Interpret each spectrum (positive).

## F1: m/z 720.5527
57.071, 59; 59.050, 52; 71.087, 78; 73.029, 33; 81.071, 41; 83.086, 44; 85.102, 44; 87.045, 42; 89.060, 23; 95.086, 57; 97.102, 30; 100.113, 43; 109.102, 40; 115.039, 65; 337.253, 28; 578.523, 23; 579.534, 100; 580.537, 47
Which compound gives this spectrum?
Ion formula C39H79NO8P+; adduct and structure open. Class: Glycerophospholipids. RT 957 s.

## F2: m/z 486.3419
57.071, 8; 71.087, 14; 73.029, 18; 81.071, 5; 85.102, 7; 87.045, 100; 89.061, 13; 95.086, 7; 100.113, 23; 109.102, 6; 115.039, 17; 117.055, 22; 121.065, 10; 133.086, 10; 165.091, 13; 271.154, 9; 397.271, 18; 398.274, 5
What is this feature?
Ion formula C26H48NO7+; adduct and structure open. RT 964 s.

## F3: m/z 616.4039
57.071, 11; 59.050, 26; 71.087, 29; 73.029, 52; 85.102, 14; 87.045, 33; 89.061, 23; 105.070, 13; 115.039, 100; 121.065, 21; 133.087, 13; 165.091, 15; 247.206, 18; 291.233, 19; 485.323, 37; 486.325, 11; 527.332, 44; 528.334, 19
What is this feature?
Ion formula C32H58NO10+; adduct and structure open. RT 964 s.

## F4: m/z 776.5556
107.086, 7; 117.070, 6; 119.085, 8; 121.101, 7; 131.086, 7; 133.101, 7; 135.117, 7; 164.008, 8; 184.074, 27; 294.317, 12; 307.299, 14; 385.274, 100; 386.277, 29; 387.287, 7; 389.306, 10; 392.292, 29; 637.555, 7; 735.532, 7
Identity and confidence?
Tentative: PE O-40:7 (C45H78NO7P, [M+H]+). RT 971 s.

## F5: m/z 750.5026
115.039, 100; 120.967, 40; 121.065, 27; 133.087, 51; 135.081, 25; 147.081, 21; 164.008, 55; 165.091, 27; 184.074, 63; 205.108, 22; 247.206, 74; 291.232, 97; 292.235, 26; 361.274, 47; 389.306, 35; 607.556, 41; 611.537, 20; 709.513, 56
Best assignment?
Level 3: PC 34:6 | C42H72NO8P | [M+H]+. RT 971 s.

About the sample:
Source: Fusarium fujikuroi
MS platform: Q Exactive
This injection: medium: high-nitrogen ICI medium (60 mM NH4NO3); material: culture extract; treatment: conditioned medium of R. solanacearum GMI1000 (ralsolamycin producer)
Project: Fusarium
